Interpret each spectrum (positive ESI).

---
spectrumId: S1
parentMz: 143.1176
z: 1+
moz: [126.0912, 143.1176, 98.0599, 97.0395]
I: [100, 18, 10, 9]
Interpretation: Composition C7H15N2O+; not identified further. tR 176 s.
Annotated peaks: 98.0599: C5H8NO+; 126.0912: C7H12NO+; 143.1176: C7H15N2O+ (precursor)

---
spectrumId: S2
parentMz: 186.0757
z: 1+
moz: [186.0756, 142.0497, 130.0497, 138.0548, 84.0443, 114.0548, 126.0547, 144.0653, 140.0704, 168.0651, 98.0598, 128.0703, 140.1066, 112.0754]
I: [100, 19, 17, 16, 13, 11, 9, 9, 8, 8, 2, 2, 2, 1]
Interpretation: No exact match. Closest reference: N-acetylglucosamine, CC(=O)NC1C(O)OC(CO)C(O)C1O ([M+H-H2O]+ 204.0866), shifted by -18.0106 (-H2O). Ion formula C8H12NO4+. Treat the relationship as a lead only. tR 179 s.
Annotated peaks: 84.0443: C4H6NO+; 98.0598: C5H8NO+; 112.0754: C6H10NO+; 114.0548: C5H8NO2+; 126.0547: C6H8NO2+; 130.0497: C5H8NO3+; 138.0548: C7H8NO2+; 140.0704: C7H10NO2+; 142.0497: C6H8NO3+; 144.0653: C6H10NO3+; 168.0651: C8H10NO3+; 186.0756: C8H12NO4+ (precursor)

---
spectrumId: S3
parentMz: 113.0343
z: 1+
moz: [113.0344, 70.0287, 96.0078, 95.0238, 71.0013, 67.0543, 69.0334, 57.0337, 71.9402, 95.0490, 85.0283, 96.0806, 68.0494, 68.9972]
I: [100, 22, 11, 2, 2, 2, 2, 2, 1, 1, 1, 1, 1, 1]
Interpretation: C4H4N2O2, [M+H]+: Uracil or an isomer (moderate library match). O=c1cc[nH]c(=O)[nH]1. Compound class: Organoheterocyclic compounds / Diazines. tR 180 s.
Annotated peaks: 70.0287: C3H4NO+; 95.0238: C4H3N2O+; 96.0078: C4H2NO2+; 113.0344: C4H5N2O2+ (precursor)

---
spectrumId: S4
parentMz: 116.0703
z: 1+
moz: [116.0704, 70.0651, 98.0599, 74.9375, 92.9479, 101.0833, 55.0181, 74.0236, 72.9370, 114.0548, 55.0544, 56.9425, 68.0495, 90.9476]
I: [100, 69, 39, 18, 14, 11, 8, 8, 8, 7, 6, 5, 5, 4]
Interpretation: Composition C5H10NO2+; not identified further. May be an in-source fragment. tR 181 s.
Annotated peaks: 55.0181: C3H3O+; 55.0544: C4H7+; 68.0495: C4H6N+; 70.0651: C4H8N+; 74.0236: C2H4NO2+; 98.0599: C5H8NO+; 116.0704: C5H10NO2+ (precursor)

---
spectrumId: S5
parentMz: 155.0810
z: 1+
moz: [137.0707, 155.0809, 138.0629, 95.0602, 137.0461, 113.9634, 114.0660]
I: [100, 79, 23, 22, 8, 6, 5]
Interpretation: C7H11N2O2+; most likely C7H10N2O2 as [M+H]+. No structure assigned. tR 182 s.
Annotated peaks: 95.0602: C5H7N2+; 137.0707: C7H9N2O+; 155.0809: C7H11N2O2+ (precursor)

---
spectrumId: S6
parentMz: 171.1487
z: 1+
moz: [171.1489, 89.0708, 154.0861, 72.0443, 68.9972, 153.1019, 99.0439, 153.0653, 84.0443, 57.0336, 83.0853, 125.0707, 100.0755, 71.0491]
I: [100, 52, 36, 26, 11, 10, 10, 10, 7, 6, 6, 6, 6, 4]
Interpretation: C9H19N2O+; most likely C9H18N2O as [M+H]+. No structure assigned. tR 182 s.
Annotated peaks: 57.0336: C3H5O+; 71.0491: C4H7O+; 72.0443: C3H6NO+; 83.0853: C6H11+; 84.0443: C4H6NO+; 89.0708: C3H9N2O+; 100.0755: C5H10NO+; 171.1489: C9H19N2O+ (precursor)
Structure candidates for C9H18N2O [M+H]+, most likely first: 3-Cyclohexyl-1,1-dimethylurea, CN(C)C(=O)NC1CCCCC1 (0.13); none of these (0.87)

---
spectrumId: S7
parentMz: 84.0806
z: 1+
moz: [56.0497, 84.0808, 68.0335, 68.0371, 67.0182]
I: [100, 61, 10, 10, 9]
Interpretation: C5H10N+; most likely C5H9N as [M+H]+. No structure assigned. tR 183 s.
Annotated peaks: 56.0497: C3H6N+; 84.0808: C5H10N+ (precursor)
Structure candidates for C5H9N [M+H]+, most likely first: Pentanenitrile, CCCCC#N (0.18); 2-Methylbutyronitrile, CCC(C)C#N (0.05); 1-methyl-1-azaspiro[2.2]pentane, CN1CC12CC2 (0.04); none of these (0.73)

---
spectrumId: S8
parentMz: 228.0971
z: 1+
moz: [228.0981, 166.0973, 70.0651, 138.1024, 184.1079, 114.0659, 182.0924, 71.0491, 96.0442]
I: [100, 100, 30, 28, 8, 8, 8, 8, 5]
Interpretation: C9H14N3O4+; most likely C9H13N3O4 as [M+H]+. No structure assigned. tR 183 s.
Annotated peaks: 70.0651: C4H8N+; 71.0491: C4H7O+; 96.0442: C5H6NO+; 114.0659: C4H8N3O+; 138.1024: C7H12N3+; 166.0973: C8H12N3O+; 182.0924: C8H12N3O2+; 184.1079: C8H14N3O2+; 228.0981: C9H14N3O4+ (precursor)

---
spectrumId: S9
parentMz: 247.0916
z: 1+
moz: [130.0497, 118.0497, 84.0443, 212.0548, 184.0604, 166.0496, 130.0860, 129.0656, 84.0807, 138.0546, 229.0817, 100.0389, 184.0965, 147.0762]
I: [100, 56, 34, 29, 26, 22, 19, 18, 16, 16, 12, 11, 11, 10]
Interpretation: C9H15N2O6+; most likely C9H14N2O6 as [M+H]+. No structure assigned. Likely class: Carboxylic acids and derivatives. tR 185 s.
Annotated peaks: 84.0443: C4H6NO+; 84.0807: C5H10N+; 100.0389: C4H6NO2+; 118.0497: C4H8NO3+; 129.0656: C5H9N2O2+; 130.0497: C5H8NO3+; 130.0860: C6H12NO2+; 138.0546: C7H8NO2+; 147.0762: C5H11N2O3+; 166.0496: C8H8NO3+; 184.0604: C8H10NO4+; 212.0548: C9H10NO5+; 229.0817: C9H13N2O5+
Structure candidates for C9H14N2O6 [M+H]+, most likely first: succinylglutamine, NC(=O)CCC(NC(=O)CCC(=O)O)C(=O)O (0.43); 2-[(4-amino-4-oxobutanoyl)amino]pentanedioic acid, NC(=O)CCC(=O)NC(CCC(=O)O)C(=O)O (0.08); none of these (0.49)

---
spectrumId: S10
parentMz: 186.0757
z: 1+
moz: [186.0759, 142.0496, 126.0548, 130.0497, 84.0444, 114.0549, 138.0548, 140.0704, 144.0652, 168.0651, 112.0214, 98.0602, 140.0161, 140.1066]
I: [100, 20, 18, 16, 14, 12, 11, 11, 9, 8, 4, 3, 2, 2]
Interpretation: Composition C8H12NO4+; not identified further. tR 185 s.
Annotated peaks: 84.0444: C4H6NO+; 98.0602: C5H8NO+; 114.0549: C5H8NO2+; 126.0548: C6H8NO2+; 130.0497: C5H8NO3+; 138.0548: C7H8NO2+; 140.0704: C7H10NO2+; 142.0496: C6H8NO3+; 144.0652: C6H10NO3+; 168.0651: C8H10NO3+; 186.0759: C8H12NO4+ (precursor)

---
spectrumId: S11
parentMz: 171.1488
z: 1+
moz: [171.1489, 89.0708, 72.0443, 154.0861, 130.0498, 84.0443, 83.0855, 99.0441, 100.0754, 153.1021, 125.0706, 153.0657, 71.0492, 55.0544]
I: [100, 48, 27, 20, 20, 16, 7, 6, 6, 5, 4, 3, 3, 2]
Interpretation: C9H19N2O+; most likely C9H18N2O as [M+H]+. No structure assigned. tR 189 s.
Annotated peaks: 55.0544: C4H7+; 71.0492: C4H7O+; 72.0443: C3H6NO+; 83.0855: C6H11+; 84.0443: C4H6NO+; 89.0708: C3H9N2O+; 100.0754: C5H10NO+; 171.1489: C9H19N2O+ (precursor)

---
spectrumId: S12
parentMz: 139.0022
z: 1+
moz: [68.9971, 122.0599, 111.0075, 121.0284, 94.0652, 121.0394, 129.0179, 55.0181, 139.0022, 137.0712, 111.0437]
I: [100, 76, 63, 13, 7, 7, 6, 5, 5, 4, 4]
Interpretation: Composition C6H3O4+; not identified further. This ion alone may not settle the call. tR 189 s.
Annotated peaks: 55.0181: C3H3O+; 68.9971: C3HO2+; 111.0075: C5H3O3+; 139.0022: C6H3O4+ (precursor)

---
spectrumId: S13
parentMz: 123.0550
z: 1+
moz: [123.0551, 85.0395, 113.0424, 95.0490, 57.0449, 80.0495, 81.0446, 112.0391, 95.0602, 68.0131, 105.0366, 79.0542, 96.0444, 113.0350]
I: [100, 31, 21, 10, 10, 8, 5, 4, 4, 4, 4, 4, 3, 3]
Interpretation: C6H7N2O+; most likely C6H6N2O as [M+H]+. No structure assigned. tR 190 s.
Annotated peaks: 57.0449: C2H5N2+; 68.0131: C3H2NO+; 80.0495: C5H6N+; 81.0446: C4H5N2+; 85.0395: C3H5N2O+; 95.0602: C5H7N2+; 96.0444: C5H6NO+; 123.0551: C6H7N2O+ (precursor)

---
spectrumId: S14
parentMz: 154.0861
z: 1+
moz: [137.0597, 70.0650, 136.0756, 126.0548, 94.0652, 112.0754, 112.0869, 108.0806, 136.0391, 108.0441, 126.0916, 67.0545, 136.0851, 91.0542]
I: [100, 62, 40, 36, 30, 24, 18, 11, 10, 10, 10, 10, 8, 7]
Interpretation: Composition C8H12NO2+; not identified further. tR 192 s.
Annotated peaks: 67.0545: C5H7+; 70.0650: C4H8N+; 91.0542: C7H7+; 94.0652: C6H8N+; 108.0441: C6H6NO+; 108.0806: C7H10N+; 112.0754: C6H10NO+; 126.0548: C6H8NO2+; 126.0916: C7H12NO+; 136.0756: C8H10NO+; 137.0597: C8H9O2+

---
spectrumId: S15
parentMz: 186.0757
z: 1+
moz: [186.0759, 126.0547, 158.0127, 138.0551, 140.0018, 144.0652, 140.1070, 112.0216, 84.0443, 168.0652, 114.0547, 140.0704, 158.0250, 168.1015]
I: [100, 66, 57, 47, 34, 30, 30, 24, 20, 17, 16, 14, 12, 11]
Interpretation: Composition C8H12NO4+; not identified further. tR 192 s.
Annotated peaks: 84.0443: C4H6NO+; 114.0547: C5H8NO2+; 126.0547: C6H8NO2+; 138.0551: C7H8NO2+; 140.0704: C7H10NO2+; 144.0652: C6H10NO3+; 168.0652: C8H10NO3+; 186.0759: C8H12NO4+ (precursor)

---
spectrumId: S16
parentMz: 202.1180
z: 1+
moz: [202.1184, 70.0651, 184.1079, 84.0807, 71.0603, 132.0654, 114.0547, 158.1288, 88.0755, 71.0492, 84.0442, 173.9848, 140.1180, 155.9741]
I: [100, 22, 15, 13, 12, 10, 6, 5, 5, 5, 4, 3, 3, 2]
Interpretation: C8H16N3O3+; most likely C8H15N3O3 as [M+H]+. No structure assigned. tR 193 s.
Annotated peaks: 70.0651: C4H8N+; 71.0492: C4H7O+; 71.0603: C3H7N2+; 84.0442: C4H6NO+; 84.0807: C5H10N+; 88.0755: C4H10NO+; 114.0547: C5H8NO2+; 132.0654: C5H10NO3+; 140.1180: C7H14N3+; 158.1288: C7H16N3O+; 184.1079: C8H14N3O2+; 202.1184: C8H16N3O3+ (precursor)
Structure candidates for C8H15N3O3 [M+H]+, most likely first: 2-Oxo-5-(3,3-dimethylguanidine-1-yl)pentanoic acid, CN(C)C(N)=NCCCC(=O)C(=O)O (0.20); 5-(3,3'-dimethylguanidino)-2-oxopentanoate, CN=C(NC)NCCCC(=O)C(=O)O (0.09); none of these (0.71)

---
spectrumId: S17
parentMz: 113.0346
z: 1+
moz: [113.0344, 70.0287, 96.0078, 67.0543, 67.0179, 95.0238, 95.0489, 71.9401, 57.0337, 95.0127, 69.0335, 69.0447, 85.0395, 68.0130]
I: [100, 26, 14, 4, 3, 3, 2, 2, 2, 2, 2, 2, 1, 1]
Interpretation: [M+H]+ of C4H4N2O2. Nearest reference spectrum Uracil, O=c1cc[nH]c(=O)[nH]1; the fit is partial, so an isomer is as likely. tR 194 s.
Annotated peaks: 68.0130: C3H2NO+; 69.0447: C3H5N2+; 70.0287: C3H4NO+; 95.0238: C4H3N2O+; 96.0078: C4H2NO2+; 113.0344: C4H5N2O2+ (precursor)

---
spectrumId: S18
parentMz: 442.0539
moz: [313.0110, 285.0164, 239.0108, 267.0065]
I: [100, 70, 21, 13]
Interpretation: No annotation. tR 194 s.

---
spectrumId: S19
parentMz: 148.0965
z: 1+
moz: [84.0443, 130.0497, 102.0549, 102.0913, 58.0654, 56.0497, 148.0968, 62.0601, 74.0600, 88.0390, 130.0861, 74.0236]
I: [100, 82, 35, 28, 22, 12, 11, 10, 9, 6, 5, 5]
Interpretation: Composition C6H14NO3+; not identified further. Likely class: Carboxylic acids and derivatives. tR 196 s.
Annotated peaks: 56.0497: C3H6N+; 58.0654: C3H8N+; 62.0601: C2H8NO+; 74.0236: C2H4NO2+; 74.0600: C3H8NO+; 84.0443: C4H6NO+; 88.0390: C3H6NO2+; 102.0549: C4H8NO2+; 102.0913: C5H12NO+; 130.0861: C6H12NO2+; 148.0968: C6H14NO3+ (precursor)

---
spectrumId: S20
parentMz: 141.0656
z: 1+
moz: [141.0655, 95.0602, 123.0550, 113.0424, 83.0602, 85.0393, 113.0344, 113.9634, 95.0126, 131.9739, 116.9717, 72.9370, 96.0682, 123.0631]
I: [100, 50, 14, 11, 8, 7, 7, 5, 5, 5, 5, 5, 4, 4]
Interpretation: C6H9N2O2+; most likely C6H8N2O2 as [M+H]+. No structure assigned. tR 197 s.
Annotated peaks: 83.0602: C4H7N2+; 85.0393: C3H5N2O+; 95.0126: C5H3O2+; 95.0602: C5H7N2+; 113.0344: C4H5N2O2+; 123.0550: C6H7N2O+; 141.0655: C6H9N2O2+ (precursor)

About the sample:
Organism or sample type: Homo sapiens
Method: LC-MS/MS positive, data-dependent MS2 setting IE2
Treatment: smokers
Material: urine
Dataset: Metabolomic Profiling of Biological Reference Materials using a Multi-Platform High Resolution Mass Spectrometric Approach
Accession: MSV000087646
